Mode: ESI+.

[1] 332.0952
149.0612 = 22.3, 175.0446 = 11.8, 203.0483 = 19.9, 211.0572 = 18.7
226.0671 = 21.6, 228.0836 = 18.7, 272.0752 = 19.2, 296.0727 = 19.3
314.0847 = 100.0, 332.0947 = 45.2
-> N-acetylneuraminate, CC(=O)NC1C(O)CC(O)(C(=O)O)OC1C(O)C(O)CO or a close isomer (C11H19NO9, [M+Na]+). Class: Organooxygen compounds. (p = 0.93). Eluted at 16 s.
Candidates for C11H19NO9 [M+Na]+, with the chance of each: N-acetylneuraminate, CC(=O)NC1C(O)CC(O)(C(=O)O)OC1C(O)C(O)CO (0.48); CC(=O)NC(C(O)C(O)CO)C1OC(O)(C(=O)O)CC1O (0.09); Aceneuramic acid, CC(=O)NC(C(O)CC(=O)C(=O)O)C(O)C(O)C(O)CO (0.07); CC(=O)N(O)C1C(O)CC(O)(C(=O)O)OC1CC(O)CO (0.06); none of these (0.30)
Annotated peaks: 149.0612: C9H9O2+; 211.0572: C8H12NaO5+; 226.0671: C8H13NNaO5+; 228.0836: C8H15NNaO5+; 272.0752: C9H15NNaO7+ (loss of C2H4O2); 314.0847: C11H17NNaO8+ (loss of H2O); 332.0947: C11H19NNaO9+ precursor

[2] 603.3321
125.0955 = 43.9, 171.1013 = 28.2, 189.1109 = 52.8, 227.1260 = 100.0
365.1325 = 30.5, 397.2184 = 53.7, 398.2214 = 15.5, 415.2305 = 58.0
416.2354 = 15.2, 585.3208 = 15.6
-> The ion is C30H51O12+. This ion alone may not settle the call. (p = 0.91). Eluted at 351 s.
Annotated peaks: 125.0955: C8H13O+; 171.1013: C9H15O3+; 189.1109: C9H17O4+; 227.1260: C12H19O4+; 397.2184: C21H33O7+; 415.2305: C21H35O8+; 585.3208: C30H49O11+ (loss of H2O)

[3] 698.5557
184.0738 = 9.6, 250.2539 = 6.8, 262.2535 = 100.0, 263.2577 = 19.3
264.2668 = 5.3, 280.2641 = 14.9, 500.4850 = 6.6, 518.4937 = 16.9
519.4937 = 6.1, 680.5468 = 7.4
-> Likely formula C40H75NO8 ([M+H]+, ion C40H76NO8+). Class: Sphingolipids. (p = 0.99). Eluted at 582 s.
Annotated peaks: 250.2539: C17H32N+; 262.2535: C18H32N+; 264.2668: C18H34N+; 280.2641: C18H34NO+; 500.4850: C34H62NO+; 518.4937: C34H64NO2+; 519.4937: C38H63+; 680.5468: C40H74NO7+ (loss of H2O)

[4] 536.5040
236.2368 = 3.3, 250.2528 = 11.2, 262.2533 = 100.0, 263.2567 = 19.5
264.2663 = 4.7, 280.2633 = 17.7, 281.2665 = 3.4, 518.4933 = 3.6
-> Likely formula C34H65NO3 ([M+H]+, ion C34H66NO3+). Class: Sphingolipids. (p = 0.99). Eluted at 621 s.
Annotated peaks: 250.2528: C17H32N+; 262.2533: C18H32N+; 264.2663: C18H34N+; 280.2633: C18H34NO+

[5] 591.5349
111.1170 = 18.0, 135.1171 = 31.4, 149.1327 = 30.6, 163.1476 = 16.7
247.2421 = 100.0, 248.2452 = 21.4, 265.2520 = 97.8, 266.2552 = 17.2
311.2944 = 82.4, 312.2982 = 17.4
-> The ion is C38H71O4+. Class: Fatty Acyls. (p = 0.94). Eluted at 662 s.
Annotated peaks: 111.1170: C8H15+; 135.1171: C10H15+; 149.1327: C11H17+; 163.1476: C12H19+; 247.2421: C18H31+; 265.2520: C18H33O+; 311.2944: C20H39O2+

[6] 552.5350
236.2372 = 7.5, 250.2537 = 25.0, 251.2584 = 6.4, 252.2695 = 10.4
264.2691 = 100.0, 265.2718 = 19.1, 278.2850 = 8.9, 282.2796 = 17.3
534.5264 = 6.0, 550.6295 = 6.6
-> Head-group and chain ions give ceramide: Cer 18:1;O2/17:0, C35H69NO3, [M+H]+. Eluted at 670 s.
Annotated peaks: 236.2372: C16H30N+; 250.2537: C17H32N+; 252.2695: C17H34N+; 264.2691: C18H34N+; 278.2850: C19H36N+; 282.2796: C18H36NO+; 534.5264: C35H68NO2+ (loss of H2O)

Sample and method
Sample origin: Homo sapiens
Mass spectrometer: maXis
Preparation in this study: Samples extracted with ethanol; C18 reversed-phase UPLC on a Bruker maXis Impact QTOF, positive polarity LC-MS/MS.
Method: C18 RP-UPLC maXis Impact positive mode
Material: feces
Clinical group: healthy late preterm infant
Keywords: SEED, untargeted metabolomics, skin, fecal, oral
